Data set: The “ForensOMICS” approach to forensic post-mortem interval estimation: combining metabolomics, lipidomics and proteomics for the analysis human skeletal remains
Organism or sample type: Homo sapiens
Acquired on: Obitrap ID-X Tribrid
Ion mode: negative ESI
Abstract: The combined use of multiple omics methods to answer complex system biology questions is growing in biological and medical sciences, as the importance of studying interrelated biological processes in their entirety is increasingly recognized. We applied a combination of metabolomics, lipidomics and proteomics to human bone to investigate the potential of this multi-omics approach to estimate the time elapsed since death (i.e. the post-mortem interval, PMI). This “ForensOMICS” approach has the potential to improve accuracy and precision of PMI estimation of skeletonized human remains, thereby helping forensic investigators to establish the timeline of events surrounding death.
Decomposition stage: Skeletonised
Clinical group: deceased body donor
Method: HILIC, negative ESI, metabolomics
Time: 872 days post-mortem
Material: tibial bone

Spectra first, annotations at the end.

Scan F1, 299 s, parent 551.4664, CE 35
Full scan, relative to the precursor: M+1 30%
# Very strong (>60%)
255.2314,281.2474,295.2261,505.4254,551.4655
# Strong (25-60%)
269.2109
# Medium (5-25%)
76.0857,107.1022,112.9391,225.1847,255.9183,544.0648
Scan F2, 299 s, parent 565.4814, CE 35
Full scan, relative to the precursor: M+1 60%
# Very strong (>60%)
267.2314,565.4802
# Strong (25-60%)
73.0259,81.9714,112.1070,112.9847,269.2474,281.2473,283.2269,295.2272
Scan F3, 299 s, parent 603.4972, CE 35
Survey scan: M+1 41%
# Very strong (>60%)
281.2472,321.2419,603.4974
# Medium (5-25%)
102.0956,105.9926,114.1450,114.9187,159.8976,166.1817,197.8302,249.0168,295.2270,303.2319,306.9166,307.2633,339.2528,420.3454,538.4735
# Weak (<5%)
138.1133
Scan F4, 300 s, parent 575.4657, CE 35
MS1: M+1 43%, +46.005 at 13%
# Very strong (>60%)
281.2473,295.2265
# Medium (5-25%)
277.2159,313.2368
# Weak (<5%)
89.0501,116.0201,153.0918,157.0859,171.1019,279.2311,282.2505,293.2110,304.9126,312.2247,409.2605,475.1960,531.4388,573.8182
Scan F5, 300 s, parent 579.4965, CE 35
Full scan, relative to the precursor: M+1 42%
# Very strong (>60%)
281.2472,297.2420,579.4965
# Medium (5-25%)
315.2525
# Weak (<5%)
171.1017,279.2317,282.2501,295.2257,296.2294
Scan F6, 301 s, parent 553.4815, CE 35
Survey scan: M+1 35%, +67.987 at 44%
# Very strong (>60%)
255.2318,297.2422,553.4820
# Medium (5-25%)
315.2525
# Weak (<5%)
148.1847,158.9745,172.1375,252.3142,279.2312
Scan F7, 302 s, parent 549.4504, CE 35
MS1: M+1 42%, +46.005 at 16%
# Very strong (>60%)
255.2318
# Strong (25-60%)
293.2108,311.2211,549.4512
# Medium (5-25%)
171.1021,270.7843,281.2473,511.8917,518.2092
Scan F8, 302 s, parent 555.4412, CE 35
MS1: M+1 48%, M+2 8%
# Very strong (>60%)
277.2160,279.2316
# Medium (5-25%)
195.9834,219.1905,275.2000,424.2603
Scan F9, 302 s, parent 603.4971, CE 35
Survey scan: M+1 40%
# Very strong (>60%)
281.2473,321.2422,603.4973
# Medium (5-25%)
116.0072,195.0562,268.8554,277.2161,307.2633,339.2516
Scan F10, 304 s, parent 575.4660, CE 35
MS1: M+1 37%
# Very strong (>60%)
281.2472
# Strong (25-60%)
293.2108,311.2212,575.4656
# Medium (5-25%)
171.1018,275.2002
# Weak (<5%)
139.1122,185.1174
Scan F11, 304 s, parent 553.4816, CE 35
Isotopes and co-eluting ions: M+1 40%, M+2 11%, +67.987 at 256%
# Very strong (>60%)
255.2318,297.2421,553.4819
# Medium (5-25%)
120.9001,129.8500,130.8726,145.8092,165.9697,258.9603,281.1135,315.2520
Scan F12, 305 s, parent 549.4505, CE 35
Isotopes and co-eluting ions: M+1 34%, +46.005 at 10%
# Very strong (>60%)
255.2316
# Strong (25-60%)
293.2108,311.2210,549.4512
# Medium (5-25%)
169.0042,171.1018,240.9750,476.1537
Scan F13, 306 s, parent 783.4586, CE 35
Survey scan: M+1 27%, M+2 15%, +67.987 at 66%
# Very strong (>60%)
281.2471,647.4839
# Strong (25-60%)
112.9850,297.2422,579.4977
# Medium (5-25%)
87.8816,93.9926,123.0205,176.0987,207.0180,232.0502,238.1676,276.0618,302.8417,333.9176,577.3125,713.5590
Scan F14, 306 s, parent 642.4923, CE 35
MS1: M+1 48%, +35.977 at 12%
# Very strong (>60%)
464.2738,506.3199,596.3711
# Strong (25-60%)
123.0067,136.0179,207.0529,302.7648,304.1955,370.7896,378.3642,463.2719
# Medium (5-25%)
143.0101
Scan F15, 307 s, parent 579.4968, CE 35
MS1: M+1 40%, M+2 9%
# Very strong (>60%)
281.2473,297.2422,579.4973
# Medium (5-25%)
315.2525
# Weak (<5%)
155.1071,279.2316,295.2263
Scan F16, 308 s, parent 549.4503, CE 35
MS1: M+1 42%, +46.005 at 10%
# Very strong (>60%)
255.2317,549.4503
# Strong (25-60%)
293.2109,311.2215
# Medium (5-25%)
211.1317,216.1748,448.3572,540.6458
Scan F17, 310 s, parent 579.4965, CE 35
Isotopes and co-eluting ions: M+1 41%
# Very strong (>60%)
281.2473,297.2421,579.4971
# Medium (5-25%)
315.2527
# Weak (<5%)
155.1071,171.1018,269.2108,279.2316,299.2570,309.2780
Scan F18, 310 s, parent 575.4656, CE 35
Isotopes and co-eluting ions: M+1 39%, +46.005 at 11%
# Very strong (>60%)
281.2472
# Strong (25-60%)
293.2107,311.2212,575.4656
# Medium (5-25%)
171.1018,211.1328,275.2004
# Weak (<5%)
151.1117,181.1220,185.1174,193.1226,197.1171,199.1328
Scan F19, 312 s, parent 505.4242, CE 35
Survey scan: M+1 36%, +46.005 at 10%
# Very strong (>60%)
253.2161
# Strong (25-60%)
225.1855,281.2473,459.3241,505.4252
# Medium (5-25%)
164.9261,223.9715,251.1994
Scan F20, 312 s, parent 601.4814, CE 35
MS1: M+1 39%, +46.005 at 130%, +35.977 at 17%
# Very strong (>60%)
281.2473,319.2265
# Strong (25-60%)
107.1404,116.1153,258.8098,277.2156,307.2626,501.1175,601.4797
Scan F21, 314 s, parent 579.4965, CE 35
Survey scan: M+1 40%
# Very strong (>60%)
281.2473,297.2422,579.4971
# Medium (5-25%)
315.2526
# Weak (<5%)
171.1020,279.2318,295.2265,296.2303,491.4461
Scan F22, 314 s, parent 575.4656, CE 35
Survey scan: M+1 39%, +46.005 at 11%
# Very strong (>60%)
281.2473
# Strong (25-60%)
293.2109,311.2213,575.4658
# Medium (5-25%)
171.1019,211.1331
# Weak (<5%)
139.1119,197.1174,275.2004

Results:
F1 (551.4664): The ion is C34H63O5-.
Peaks: m/z 225.1847 C14H25O2- | m/z 255.2314 C16H31O2- | m/z 269.2109 C16H29O3- | m/z 281.2474 C18H33O2- | m/z 295.2261 C18H31O3- | m/z 505.4254 C32H57O4- loss of C2H6O | m/z 551.4655 C34H63O5- (precursor)
F2 (565.4814): The ion is C35H65O5-.
Peaks: m/z 267.2314 C17H31O2- | m/z 269.2474 C17H33O2- | m/z 281.2473 C18H33O2- | m/z 283.2269 C17H31O3- | m/z 295.2272 C18H31O3- | m/z 565.4802 C35H65O5- (precursor)
F3 (603.4972): The ion is C38H67O5-.
Peaks: m/z 281.2472 C18H33O2- | m/z 295.2270 C18H31O3- | m/z 303.2319 C20H31O2- | m/z 307.2633 C20H35O2- | m/z 321.2419 C20H33O3- | m/z 339.2528 C20H35O4- | m/z 603.4974 C38H67O5- (precursor)
F4 (575.4657): Likely formula C36H64O5 ([M-H]-, ion C36H63O5-). Likely class: Fatty Acyls.
Peaks: m/z 171.1019 C9H15O3- | m/z 277.2159 C18H29O2- | m/z 281.2473 C18H33O2- | m/z 295.2265 C18H31O3- | m/z 313.2368 C18H33O4-
Structure candidates for C36H64O5 [M-H]-, most likely first: 0.06 CCCCCC=CCC=CCCCCCCCC(=O)OC(CCCCCCCC(=O)O)C(O)CC=CCCCCC (in silico) | 0.06 CCCCCC=CCC=CCCCCCCCC(=O)OC(CC=CCCCCC)C(O)CCCCCCCC(=O)O (in silico) | 0.88 other
F5 (579.4965): The ion is C36H67O5-. Likely class: Fatty Acyls.
Peaks: m/z 281.2472 C18H33O2- | m/z 297.2420 C18H33O3- | m/z 315.2525 C18H35O4- | m/z 579.4965 C36H67O5- (precursor)
F6 (553.4815): The ion is C34H65O5-. Likely class: Fatty Acyls.
Peaks: m/z 255.2318 C16H31O2- | m/z 297.2422 C18H33O3- | m/z 315.2525 C18H35O4- | m/z 553.4820 C34H65O5- (precursor)
F7 (549.4504): The ion is C34H61O5-.
Peaks: m/z 171.1021 C9H15O3- | m/z 255.2318 C16H31O2- | m/z 281.2473 C18H33O2- | m/z 293.2108 C18H29O3- | m/z 311.2211 C18H31O4- | m/z 549.4512 C34H61O5- (precursor)
F8 (555.4412): The ion is C36H59O4-. Likely class: Fatty Acyls.
Peaks: m/z 275.2000 C18H27O2- | m/z 277.2160 C18H29O2- | m/z 279.2316 C18H31O2-
F9 (603.4971): The ion is C38H67O5-.
Peaks: m/z 277.2161 C18H29O2- | m/z 281.2473 C18H33O2- | m/z 307.2633 C20H35O2- | m/z 321.2422 C20H33O3- | m/z 339.2516 C20H35O4- | m/z 603.4973 C38H67O5- (precursor)
F10 (575.4660): The ion is C34H64NaO5-. Another ion of the same compound would help confirm this.
Peaks: m/z 171.1018 C9H15O3- | m/z 575.4656 C34H64NaO5- (precursor)
F11 (553.4816): The ion is C34H65O5-. Likely class: Fatty Acyls.
Peaks: m/z 255.2318 C16H31O2- | m/z 297.2421 C18H33O3- | m/z 315.2520 C18H35O4- | m/z 553.4819 C34H65O5- (precursor)
F12 (549.4505): The ion is C34H61O5-.
Peaks: m/z 171.1018 C9H15O3- | m/z 255.2316 C16H31O2- | m/z 293.2108 C18H29O3- | m/z 311.2210 C18H31O4- | m/z 549.4512 C34H61O5- (precursor)
F13 (783.4586): No confident match or formula.
F14 (642.4923): Not annotated.
F15 (579.4968): The ion is C36H67O5-. Likely class: Fatty Acyls.
Peaks: m/z 279.2316 C18H31O2- | m/z 281.2473 C18H33O2- | m/z 297.2422 C18H33O3- | m/z 315.2525 C18H35O4- | m/z 579.4973 C36H67O5- (precursor)
F16 (549.4503): The ion is C34H61O5-.
Peaks: m/z 211.1317 C12H19O3- | m/z 255.2317 C16H31O2- | m/z 293.2109 C18H29O3- | m/z 311.2215 C18H31O4- | m/z 549.4503 C34H61O5- (precursor)
F17 (579.4965): The ion is C36H67O5-. Likely class: Fatty Acyls.
Peaks: m/z 279.2316 C18H31O2- | m/z 281.2473 C18H33O2- | m/z 297.2421 C18H33O3- | m/z 315.2527 C18H35O4- | m/z 579.4971 C36H67O5- (precursor)
F18 (575.4656): The ion is C34H64NaO5-. Another ion of the same compound would help confirm this.
Peaks: m/z 171.1018 C9H15O3- | m/z 575.4656 C34H64NaO5- (precursor)
F19 (505.4242): The ion is C32H57O4-. Likely class: Fatty Acyls.
Peaks: m/z 225.1855 C14H25O2- | m/z 251.1994 C16H27O2- | m/z 253.2161 C16H29O2- | m/z 281.2473 C18H33O2- | m/z 505.4252 C32H57O4- (precursor)
F20 (601.4814): The ion is C38H65O5-.
Peaks: m/z 277.2156 C18H29O2- | m/z 281.2473 C18H33O2- | m/z 307.2626 C20H35O2- | m/z 319.2265 C20H31O3- | m/z 601.4797 C38H65O5- (precursor)
F21 (579.4965): The ion is C36H67O5-. Likely class: Fatty Acyls.
Peaks: m/z 279.2318 C18H31O2- | m/z 281.2473 C18H33O2- | m/z 297.2422 C18H33O3- | m/z 315.2526 C18H35O4- | m/z 579.4971 C36H67O5- (precursor)
F22 (575.4656): The ion is C34H64NaO5-. Another ion of the same compound would help confirm this.
Peaks: m/z 171.1019 C9H15O3- | m/z 211.1331 C12H19O3- | m/z 575.4658 C34H64NaO5- (precursor)
